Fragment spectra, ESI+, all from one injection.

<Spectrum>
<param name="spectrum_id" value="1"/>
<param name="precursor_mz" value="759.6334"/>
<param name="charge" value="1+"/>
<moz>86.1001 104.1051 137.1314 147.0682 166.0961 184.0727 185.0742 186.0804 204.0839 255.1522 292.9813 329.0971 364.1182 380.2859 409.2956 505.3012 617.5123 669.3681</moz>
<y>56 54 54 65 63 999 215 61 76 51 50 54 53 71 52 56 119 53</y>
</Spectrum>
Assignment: [M+H]+ of SM 38:1;O2, C43H87N2O6P (rule-based lipid annotation). Retention time: 8.7 min.
Peak formulas, by exact mass: m/z 137.1314 C10H17+; m/z 184.0727 C5H15NO4P+

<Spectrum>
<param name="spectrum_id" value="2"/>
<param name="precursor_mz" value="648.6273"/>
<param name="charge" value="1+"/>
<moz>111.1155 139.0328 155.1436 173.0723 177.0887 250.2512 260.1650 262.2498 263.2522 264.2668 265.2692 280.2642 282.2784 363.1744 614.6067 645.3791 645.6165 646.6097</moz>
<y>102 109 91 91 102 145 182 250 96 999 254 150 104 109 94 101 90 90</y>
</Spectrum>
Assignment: Lipid: Cer 18:1;O2/24:1 (C42H81NO3, [M+H]+). Retention time: 10.3 min.
Peak formulas, by exact mass: m/z 111.1155 C8H15+; m/z 155.1436 C10H19O+; m/z 250.2512 C17H32N+; m/z 264.2668 C18H34N+; m/z 280.2642 C18H34NO+; m/z 282.2784 C18H36NO+

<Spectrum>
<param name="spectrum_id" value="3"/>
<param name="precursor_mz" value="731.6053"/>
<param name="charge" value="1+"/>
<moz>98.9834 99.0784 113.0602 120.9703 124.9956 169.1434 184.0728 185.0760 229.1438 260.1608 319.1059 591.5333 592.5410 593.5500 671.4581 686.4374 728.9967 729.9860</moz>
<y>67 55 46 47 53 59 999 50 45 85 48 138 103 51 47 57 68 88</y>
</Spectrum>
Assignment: SM 36:1;O2, C41H83N2O6P, [M+H]+; sphingomyelin by its class-specific fragments. Retention time: 9.3 min.
Peak formulas, by exact mass: m/z 98.9834 H4O4P+; m/z 113.0602 C6H9O2+; m/z 184.0728 C5H15NO4P+; m/z 592.5410 C34H75NO4P+ (C7H9NO2 lost)

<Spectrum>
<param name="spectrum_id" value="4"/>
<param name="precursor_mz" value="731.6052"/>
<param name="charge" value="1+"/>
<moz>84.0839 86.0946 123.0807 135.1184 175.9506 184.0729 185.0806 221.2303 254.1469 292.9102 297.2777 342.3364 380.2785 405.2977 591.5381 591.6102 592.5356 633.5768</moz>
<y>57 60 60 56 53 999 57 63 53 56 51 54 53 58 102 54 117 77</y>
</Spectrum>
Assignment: Lipid: SM 36:1;O2 (C41H83N2O6P, [M+H]+). Retention time: 8.7 min.
Peak formulas, by exact mass: m/z 123.0807 C8H11O+; m/z 184.0729 C5H15NO4P+; m/z 297.2777 C19H37O2+; m/z 342.3364 C21H44NO2+; m/z 591.6102 C40H79O2+ (CH5N2O4P lost)

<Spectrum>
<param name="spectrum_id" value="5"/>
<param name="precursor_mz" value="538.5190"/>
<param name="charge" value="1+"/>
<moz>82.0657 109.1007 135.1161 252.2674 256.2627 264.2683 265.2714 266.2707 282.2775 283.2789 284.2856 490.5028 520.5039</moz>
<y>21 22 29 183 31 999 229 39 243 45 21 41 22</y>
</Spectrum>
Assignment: Level 3: Cer 18:1;O2/16:0 | C34H67NO3 | [M+H]+. Retention time: 12.5 min.
Peak formulas, by exact mass: m/z 252.2674 C17H34N+; m/z 264.2683 C18H34N+; m/z 282.2775 C18H36NO+

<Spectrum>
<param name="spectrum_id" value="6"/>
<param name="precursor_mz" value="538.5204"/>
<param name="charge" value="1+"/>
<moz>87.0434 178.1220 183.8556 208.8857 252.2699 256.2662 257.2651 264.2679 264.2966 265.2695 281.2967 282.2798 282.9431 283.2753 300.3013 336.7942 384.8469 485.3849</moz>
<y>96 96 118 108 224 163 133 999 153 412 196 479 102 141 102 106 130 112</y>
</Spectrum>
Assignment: ceramide; Cer 18:1;O2/16:0; C34H67NO3; [M+H]+. Retention time: 12.4 min.
Peak formulas, by exact mass: m/z 87.0434 C4H7O2+; m/z 178.1220 C11H16NO+; m/z 252.2699 C17H34N+; m/z 264.2679 C18H34N+; m/z 282.2798 C18H36NO+

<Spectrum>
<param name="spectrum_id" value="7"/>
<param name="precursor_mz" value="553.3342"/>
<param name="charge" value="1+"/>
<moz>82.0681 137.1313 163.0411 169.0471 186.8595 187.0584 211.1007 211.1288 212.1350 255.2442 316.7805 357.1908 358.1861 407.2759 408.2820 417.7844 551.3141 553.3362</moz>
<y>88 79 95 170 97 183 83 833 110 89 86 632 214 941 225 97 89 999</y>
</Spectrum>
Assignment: Ion C28H50NaO9+, likely [M+Na]+ of C28H50O9; structure open. Likely class: Fatty Acyls. Confidence 0.93. Retention time: 7.8 min.
Peak formulas, by exact mass: m/z 169.0471 C6H10NaO4+; m/z 187.0584 C6H12NaO5+; m/z 211.1288 C10H20NaO3+; m/z 407.2759 C22H40NaO5+ (C6H10O4 lost); m/z 553.3362 C28H50NaO9+ (precursor)
Structure candidates for C28H50O9 [M+Na]+, most likely first: CCCCCCC=CCC(CC(=O)OC(CCCCCCC)CC(=O)O)OC1OC(C)C(O)C(O)C1O (12%); CCCCCCCC=CC(CC(=O)O)OC(=O)CC(CCCCCCC)OC1OC(C)C(O)C(O)C1O (in silico) (11%); not listed (77%)

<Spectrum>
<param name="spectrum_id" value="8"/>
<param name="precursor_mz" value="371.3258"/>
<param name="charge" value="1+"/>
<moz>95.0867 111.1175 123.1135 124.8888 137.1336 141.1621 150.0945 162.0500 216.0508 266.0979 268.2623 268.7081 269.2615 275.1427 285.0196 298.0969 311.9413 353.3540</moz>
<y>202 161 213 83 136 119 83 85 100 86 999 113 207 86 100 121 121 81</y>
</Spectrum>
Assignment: Composition C21H43N2O3+; not identified further. Confidence 0.92. Retention time: 6.1 min.
Peak formulas, by exact mass: m/z 95.0867 C7H11+; m/z 111.1175 C8H15+; m/z 137.1336 C10H17+; m/z 268.2623 C17H34NO+ (C4H9NO2 lost)

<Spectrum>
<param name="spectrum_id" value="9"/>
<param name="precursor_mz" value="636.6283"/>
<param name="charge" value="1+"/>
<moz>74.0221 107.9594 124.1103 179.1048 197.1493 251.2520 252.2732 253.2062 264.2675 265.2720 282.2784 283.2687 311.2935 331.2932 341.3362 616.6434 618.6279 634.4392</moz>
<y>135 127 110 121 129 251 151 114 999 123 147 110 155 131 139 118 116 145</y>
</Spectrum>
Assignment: [M+H]+ of Cer 18:1;O2/23:0, C41H81NO3 (rule-based lipid annotation). Double-bond positions are not determined. Retention time: 10.5 min.
Peak formulas, by exact mass: m/z 264.2675 C18H34N+; m/z 282.2784 C18H36NO+; m/z 311.2935 C20H39O2+

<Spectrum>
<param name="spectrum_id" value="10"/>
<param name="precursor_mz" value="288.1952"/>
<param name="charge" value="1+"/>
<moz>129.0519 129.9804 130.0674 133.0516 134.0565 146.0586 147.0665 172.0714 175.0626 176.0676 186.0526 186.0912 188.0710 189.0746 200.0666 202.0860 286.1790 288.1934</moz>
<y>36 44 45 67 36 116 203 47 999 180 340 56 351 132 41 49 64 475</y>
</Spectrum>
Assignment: Composition C18H26NO2+; not identified further. Likely class: Quinolines and derivatives. Confidence 1.00. Retention time: 7.7 min.
Peak formulas, by exact mass: m/z 186.0912 C12H12NO+ (C6H14O lost); m/z 188.0710 C11H10NO2+ (C7H16 lost); m/z 202.0860 C12H12NO2+ (C6H14 lost); m/z 288.1934 C18H26NO2+ (precursor)

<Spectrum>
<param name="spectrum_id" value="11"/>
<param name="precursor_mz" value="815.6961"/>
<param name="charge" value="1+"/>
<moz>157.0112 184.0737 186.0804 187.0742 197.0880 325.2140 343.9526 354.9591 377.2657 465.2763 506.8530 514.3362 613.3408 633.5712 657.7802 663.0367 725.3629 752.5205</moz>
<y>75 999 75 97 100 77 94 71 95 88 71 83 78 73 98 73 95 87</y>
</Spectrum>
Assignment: SM 42:1;O2, C47H95N2O6P, [M+H]+; sphingomyelin by its class-specific fragments. Retention time: 8.0 min.
Peak formulas, by exact mass: m/z 184.0737 C5H15NO4P+; m/z 633.5712 C36H78N2O4P+ (C11H18O2 lost)

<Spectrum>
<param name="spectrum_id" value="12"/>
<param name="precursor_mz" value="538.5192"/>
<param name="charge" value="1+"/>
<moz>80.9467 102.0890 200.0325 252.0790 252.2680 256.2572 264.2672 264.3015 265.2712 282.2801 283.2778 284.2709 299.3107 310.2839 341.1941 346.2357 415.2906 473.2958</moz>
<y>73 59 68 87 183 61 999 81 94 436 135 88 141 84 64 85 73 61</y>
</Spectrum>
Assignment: Level 3: Cer 18:1;O2/16:0 | C34H67NO3 | [M+H]+. Retention time: 12.4 min.
Peak formulas, by exact mass: m/z 252.2680 C17H34N+; m/z 264.2672 C18H34N+; m/z 282.2801 C18H36NO+

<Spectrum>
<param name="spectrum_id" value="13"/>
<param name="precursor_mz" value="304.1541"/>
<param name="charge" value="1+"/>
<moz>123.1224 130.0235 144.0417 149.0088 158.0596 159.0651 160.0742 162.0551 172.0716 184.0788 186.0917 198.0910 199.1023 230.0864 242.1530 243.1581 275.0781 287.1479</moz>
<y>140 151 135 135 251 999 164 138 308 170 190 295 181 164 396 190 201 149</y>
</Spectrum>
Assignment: Composition C17H22NO4+; not identified further. Confidence 0.93. Retention time: 4.4 min.
Peak formulas, by exact mass: m/z 158.0596 C10H8NO+ (C7H14O3 lost); m/z 159.0651 C7H11O4+ (C10H11N lost); m/z 162.0551 C9H8NO2+ (C8H14O2 lost); m/z 186.0917 C12H12NO+ (C5H10O3 lost); m/z 198.0910 C13H12NO+ (C4H10O3 lost); m/z 242.1530 C16H20NO+ (CH2O3 lost)
Structure candidates for C17H21NO4 [M+H]+, most likely first: Hydromorphinol, CN1CCC23c4c5ccc(O)c4OC2C(O)CCC3(O)C1C5 (10%); not listed (90%)

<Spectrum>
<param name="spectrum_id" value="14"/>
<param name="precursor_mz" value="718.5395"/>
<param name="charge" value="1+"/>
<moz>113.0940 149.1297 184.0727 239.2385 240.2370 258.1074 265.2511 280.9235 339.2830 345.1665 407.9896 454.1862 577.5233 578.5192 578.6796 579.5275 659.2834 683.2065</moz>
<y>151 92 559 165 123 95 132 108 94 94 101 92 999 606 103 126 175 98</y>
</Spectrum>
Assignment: Composition C39H77NO8P+; not identified further. Likely class: Glycerophospholipids. Confidence 1.00. Retention time: 8.7 min.
Peak formulas, by exact mass: m/z 184.0727 C5H15NO4P+; m/z 239.2385 C16H31O+; m/z 265.2511 C18H33O+; m/z 577.5233 C37H69O4+ (C2H8NO4P lost)

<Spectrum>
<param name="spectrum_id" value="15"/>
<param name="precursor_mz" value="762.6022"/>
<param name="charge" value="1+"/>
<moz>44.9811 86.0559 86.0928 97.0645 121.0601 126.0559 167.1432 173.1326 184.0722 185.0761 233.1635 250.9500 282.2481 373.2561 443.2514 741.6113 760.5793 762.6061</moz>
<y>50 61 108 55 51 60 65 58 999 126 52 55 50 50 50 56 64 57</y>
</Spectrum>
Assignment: Fragments are those of a phosphatidylcholine. Mass fits PC 34:0, C42H84NO8P, as [M+H]+. Retention time: 8.7 min.
Peak formulas, by exact mass: m/z 97.0645 C6H9O+; m/z 126.0559 C6H8NO2+; m/z 167.1432 C11H19O+; m/z 173.1326 C13H17+; m/z 184.0722 C5H15NO4P+; m/z 762.6061 C42H85NO8P+ (precursor)

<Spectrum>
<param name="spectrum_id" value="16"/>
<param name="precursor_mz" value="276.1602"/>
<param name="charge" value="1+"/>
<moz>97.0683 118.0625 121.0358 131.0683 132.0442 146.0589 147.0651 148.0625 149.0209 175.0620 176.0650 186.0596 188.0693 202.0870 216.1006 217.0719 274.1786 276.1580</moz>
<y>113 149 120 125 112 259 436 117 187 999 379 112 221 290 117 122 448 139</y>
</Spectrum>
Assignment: Ion C16H22NO3+, likely [M+H]+ of C16H21NO3; structure open. Confidence 0.92. Retention time: 8.1 min.
Peak formulas, by exact mass: m/z 132.0442 C8H6NO+ (C8H16O2 lost); m/z 146.0589 C9H8NO+ (C7H14O2 lost); m/z 188.0693 C11H10NO2+ (C5H12O lost); m/z 202.0870 C12H12NO2+ (C4H10O lost); m/z 216.1006 C13H14NO2+ (C3H8O lost); m/z 276.1580 C16H22NO3+ (precursor)

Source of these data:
Organism listed for the study: Homo sapiens
MS platform: maXis
Preparation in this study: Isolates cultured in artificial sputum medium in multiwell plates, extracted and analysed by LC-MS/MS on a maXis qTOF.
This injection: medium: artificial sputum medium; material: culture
Dataset: CF Strains ASM Media
